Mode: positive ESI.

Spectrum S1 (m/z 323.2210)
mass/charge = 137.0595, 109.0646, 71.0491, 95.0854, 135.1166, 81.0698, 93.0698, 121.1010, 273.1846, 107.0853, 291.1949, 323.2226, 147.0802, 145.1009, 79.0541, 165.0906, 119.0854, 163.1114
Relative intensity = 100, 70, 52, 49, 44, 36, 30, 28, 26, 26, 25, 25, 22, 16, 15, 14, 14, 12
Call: Fragment formulas: 137.0595 C8H9O2+, 109.0646 C7H9O+, 71.0491 C4H7O+. Ion formula C19H31O4+; adduct and structure open. tR 283 s.

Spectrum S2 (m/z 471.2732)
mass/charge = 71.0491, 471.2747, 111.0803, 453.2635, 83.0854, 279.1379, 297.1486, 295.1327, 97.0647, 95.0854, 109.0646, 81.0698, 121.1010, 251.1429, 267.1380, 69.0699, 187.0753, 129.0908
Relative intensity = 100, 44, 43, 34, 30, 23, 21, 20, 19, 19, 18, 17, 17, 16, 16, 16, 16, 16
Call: Ion formula C28H39O6+; adduct and structure open. tR 285 s.

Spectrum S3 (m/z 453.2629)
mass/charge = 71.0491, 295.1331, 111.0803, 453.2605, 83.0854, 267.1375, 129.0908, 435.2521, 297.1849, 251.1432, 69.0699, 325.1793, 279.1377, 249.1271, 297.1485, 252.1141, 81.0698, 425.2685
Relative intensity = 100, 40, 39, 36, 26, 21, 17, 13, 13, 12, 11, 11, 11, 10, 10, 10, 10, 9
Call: Fragments: 295.1331 C19H19O3+, 111.0803 C7H11O+, 71.0491 C4H7O+. Ion formula C28H37O5+; adduct and structure open. tR 285 s.

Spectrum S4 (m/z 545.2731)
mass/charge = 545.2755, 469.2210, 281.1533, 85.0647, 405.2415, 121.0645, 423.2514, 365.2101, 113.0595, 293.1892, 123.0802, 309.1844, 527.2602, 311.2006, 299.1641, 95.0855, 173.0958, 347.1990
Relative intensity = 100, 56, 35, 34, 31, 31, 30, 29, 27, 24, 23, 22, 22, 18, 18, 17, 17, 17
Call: Main product ions: 469.2210 C27H33O7+, 281.1533 C19H21O2+, 85.0647 C5H9O+. Ion formula C30H41O9+; adduct and structure open. tR 287 s.

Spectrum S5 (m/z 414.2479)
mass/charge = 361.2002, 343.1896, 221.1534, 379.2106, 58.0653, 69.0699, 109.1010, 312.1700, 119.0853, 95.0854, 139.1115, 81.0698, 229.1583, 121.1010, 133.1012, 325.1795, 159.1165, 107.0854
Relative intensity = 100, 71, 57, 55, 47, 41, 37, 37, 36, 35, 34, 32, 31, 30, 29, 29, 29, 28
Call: Ion formula C21H36NO7+; adduct and structure open. tR 287 s.

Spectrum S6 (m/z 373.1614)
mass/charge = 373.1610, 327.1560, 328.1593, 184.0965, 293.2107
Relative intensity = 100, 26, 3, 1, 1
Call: Ion C19H26NaO6+, likely [M+Na]+ of C19H26O6; structure open. tR 287 s.

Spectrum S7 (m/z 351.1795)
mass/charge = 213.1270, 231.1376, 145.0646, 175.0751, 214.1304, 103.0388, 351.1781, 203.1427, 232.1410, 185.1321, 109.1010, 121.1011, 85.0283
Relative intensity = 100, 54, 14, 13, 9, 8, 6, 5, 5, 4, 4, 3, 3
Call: Ion C19H27O6+, likely [M+H]+ of C19H26O6; structure open. tR 287 s.

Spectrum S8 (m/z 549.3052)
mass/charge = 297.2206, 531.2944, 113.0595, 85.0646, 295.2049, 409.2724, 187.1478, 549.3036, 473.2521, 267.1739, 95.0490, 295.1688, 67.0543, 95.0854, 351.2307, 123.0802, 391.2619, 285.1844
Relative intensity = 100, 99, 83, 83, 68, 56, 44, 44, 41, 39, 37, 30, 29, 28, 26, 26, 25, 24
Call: Fragments: 531.2944 C30H43O8+, 409.2724 C27H37O3+, 297.2206 C21H29O+, 295.2049 C21H27O+, 113.0595 C6H9O2+, 85.0646 C5H9O+. Ion formula C30H45O9+; adduct and structure open. Class: Steroids and steroid derivatives. tR 288 s.

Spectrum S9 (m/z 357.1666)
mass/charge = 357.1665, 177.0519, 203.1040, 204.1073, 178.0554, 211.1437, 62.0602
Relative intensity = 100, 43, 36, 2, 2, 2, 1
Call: Ion C19H26NaO5+, likely [M+Na]+ of C19H26O5; structure open. tR 288 s.

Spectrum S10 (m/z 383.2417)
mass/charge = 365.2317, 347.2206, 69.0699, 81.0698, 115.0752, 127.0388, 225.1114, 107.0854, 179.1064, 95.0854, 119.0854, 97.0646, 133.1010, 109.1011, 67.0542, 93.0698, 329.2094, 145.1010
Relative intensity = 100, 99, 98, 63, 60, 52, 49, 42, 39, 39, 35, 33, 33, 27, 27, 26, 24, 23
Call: Ion formula C21H35O6+; adduct and structure open. tR 289 s.

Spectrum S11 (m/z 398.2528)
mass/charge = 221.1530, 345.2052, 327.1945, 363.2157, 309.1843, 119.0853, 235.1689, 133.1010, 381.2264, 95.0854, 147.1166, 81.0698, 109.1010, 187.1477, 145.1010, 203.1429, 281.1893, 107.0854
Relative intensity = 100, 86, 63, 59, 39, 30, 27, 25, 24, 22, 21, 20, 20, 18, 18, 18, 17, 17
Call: Ion C21H36NO6+, likely [M+NH4]+ of C21H32O6; structure open. tR 289 s.

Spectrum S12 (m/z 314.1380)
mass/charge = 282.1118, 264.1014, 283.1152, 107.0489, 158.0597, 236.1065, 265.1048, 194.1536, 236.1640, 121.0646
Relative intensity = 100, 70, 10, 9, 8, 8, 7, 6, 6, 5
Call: Ion C18H20NO4+, likely [M+H]+ of C18H19NO4; structure open. tR 292 s.

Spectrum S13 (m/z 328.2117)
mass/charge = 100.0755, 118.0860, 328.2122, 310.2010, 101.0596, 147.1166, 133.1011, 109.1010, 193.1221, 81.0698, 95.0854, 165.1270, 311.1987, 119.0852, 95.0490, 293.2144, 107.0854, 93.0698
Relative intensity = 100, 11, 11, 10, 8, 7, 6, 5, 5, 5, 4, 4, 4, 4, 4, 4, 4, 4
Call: Assigned ions: 310.2010 C17H28NO4+, 118.0860 C5H12NO2+, 100.0755 C5H10NO+. Ion formula C17H30NO5+; adduct and structure open. tR 293 s.

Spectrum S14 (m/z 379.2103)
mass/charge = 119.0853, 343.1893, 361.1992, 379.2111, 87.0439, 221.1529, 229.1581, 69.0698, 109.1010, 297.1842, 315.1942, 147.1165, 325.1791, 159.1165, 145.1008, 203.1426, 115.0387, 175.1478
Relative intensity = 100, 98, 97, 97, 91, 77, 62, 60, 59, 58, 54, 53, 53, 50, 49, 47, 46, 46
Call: Ion formula C21H31O6+; adduct and structure open. tR 293 s.
Chance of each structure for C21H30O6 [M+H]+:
Tricycloalterfurene F, CC(=CC1CC2(C)OC3=C(CC2O1)C(=O)C(O)CC3)CCCC(C)C(=O)O (0.07)
Tricycloalterfurene E, CC(=CC1CC2(C)OC3=C(CC2O1)C(=O)CCC3O)CCCC(C)C(=O)O (0.03)
something else (0.90)

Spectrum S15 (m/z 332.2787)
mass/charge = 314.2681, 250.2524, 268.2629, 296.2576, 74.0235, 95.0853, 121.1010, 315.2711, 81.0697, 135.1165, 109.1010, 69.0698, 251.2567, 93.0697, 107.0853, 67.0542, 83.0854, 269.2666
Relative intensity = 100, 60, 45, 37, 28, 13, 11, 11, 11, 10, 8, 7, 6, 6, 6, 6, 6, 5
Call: Ion C18H38NO4+, likely [M+H]+ of C18H37NO4; structure open. tR 294 s.
Chance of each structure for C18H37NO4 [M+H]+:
Simplifungin, CCCCCCC(O)CCCCCCCCC(O)C(N)C(=O)O (0.10)
CCCCCCCCCCCCCC(O)CC(O)C(N)C(=O)O (in silico) (0.03)
something else (0.87)

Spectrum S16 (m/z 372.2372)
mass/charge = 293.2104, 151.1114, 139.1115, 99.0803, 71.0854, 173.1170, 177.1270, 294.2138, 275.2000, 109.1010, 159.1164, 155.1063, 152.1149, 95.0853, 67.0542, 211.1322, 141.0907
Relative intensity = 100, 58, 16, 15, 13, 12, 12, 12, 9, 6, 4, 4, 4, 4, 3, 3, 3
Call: Ion formula C19H34NO6+; adduct and structure open. This ion alone may not settle the call. tR 294 s.

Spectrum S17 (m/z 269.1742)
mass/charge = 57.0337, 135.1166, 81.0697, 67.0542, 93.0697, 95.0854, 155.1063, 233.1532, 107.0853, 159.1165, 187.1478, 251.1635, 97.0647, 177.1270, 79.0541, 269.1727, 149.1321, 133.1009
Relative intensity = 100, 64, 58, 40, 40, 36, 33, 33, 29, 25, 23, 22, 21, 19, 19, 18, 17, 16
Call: Peaks explained: 135.1166 C10H15+, 81.0697 C6H9+, 67.0542 C5H7+, 57.0337 C3H5O+. Ion formula C15H25O4+; adduct and structure open. tR 294 s.

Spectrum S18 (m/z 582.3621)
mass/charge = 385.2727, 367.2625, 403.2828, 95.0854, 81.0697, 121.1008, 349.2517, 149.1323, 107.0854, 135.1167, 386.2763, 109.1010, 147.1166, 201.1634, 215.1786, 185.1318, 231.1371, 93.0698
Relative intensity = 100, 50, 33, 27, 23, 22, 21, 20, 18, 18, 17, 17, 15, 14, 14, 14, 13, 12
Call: Fragment formulas: 403.2828 C25H39O4+, 385.2727 C25H37O3+, 149.1323 C11H17+, 107.0854 C8H11+, 95.0854 C7H11+, 81.0697 C6H9+. Ion C31H52NO9+, likely [M+NH4]+ of C31H48O9; structure open. tR 296 s.

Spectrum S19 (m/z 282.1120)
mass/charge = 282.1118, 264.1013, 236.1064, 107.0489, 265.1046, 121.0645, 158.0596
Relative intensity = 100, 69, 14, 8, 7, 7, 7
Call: Ion C17H16NO3+, likely [M+H]+ of C17H15NO3; structure open. tR 297 s.

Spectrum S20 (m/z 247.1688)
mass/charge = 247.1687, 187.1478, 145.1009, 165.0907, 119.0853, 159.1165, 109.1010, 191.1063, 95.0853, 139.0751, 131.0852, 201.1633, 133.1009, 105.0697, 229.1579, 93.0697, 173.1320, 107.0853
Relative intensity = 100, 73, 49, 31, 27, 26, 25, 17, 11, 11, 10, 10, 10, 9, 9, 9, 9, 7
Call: Ion formula C16H23O2+; adduct and structure open. tR 297 s.

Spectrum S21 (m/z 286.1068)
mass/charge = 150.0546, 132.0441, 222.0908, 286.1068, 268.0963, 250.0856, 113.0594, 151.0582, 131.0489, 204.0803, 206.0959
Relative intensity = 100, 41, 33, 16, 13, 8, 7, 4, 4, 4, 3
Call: Fragment formulas: 268.0963 C16H14NO3+, 250.0856 C16H12NO2+, 222.0908 C15H12NO+, 150.0546 C8H8NO2+, 132.0441 C8H6NO+, 113.0594 C6H9O2+. Ion C16H16NO4+, likely [M+H]+ of C16H15NO4; structure open. Class: Benzene and substituted derivatives. tR 298 s.
Chance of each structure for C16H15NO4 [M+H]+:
O=C(O)c1ccccc1NCC(C(=O)O)c1ccccc1 (in silico) (0.19)
something else (0.81)

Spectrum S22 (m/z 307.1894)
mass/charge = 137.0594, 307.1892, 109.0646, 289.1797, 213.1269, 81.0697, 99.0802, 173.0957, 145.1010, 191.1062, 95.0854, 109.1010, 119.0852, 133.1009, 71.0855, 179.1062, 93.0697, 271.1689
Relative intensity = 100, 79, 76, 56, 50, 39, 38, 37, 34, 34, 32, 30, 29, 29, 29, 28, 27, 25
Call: Ion formula C18H27O4+; adduct and structure open. tR 300 s.

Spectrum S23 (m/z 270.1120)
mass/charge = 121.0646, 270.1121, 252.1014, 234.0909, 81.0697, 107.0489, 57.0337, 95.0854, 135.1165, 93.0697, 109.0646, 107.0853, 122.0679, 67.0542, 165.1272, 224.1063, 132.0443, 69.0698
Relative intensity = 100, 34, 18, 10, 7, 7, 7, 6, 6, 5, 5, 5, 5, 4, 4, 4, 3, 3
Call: Ion C16H16NO3+, likely [M+H]+ of C16H15NO3; structure open. tR 300 s.
Chance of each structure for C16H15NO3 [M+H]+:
3-hydroxy-3-[(4-methoxyphenyl)methyl]-1H-indol-2-one, COc1ccc(CC2(O)C(=O)Nc3ccccc32)cc1 (0.16)
something else (0.84)

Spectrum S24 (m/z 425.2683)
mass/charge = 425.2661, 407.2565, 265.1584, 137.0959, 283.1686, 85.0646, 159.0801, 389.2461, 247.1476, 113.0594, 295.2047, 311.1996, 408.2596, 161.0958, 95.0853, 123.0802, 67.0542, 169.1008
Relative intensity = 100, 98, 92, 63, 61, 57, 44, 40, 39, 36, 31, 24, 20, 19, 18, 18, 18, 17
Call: Ion formula C27H37O4+; adduct and structure open. tR 302 s.

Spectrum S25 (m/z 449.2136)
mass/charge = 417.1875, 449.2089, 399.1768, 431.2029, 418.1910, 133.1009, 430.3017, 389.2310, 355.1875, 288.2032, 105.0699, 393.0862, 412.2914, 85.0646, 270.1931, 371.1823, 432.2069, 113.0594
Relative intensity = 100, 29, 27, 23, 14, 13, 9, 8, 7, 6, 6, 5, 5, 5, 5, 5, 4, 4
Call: Ion C22H34NaO8+, likely [M+Na]+ of C22H34O8; structure open. tR 302 s.

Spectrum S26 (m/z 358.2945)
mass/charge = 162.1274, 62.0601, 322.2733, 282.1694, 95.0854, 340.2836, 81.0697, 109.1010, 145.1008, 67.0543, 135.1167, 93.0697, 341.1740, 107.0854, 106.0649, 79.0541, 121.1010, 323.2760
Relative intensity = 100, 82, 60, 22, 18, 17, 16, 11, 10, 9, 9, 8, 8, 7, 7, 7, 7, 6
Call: Ion formula C20H40NO4+; adduct and structure open. tR 303 s.

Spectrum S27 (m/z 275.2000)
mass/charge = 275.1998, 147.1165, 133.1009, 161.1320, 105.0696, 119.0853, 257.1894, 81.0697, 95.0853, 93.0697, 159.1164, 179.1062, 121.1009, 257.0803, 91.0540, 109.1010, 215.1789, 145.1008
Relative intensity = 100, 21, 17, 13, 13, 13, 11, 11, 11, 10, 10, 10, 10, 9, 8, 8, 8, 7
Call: Ion formula C18H27O2+; adduct and structure open. tR 303 s.

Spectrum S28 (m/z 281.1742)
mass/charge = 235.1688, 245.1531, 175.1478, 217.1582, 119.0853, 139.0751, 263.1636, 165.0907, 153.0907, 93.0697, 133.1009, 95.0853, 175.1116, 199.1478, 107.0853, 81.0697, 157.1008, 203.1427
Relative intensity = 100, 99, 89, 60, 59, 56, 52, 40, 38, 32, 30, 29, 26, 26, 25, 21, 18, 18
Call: Peaks explained: 245.1531 C16H21O2+, 235.1688 C15H23O2+, 217.1582 C15H21O+, 175.1478 C13H19+. Ion formula C16H25O4+; adduct and structure open. tR 308 s.

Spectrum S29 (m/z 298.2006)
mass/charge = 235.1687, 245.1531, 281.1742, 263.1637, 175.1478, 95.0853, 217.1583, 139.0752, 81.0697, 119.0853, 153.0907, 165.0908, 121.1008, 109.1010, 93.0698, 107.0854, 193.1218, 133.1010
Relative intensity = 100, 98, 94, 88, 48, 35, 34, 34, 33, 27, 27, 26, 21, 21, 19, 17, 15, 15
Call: Main product ions: 281.1742 C16H25O4+, 245.1531 C16H21O2+, 235.1687 C15H23O2+. Ion C16H28NO4+, likely [M+NH4]+ of C16H24O4; structure open. tR 308 s.

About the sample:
Organism: Alternaria
MS platform: Q Exactive
Study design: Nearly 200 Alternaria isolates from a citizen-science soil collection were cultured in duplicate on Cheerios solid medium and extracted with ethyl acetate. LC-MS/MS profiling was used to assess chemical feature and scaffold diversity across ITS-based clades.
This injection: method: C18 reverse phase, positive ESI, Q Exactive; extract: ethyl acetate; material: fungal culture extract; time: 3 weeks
Data set: Chemical and Genetic Fungal Diversity
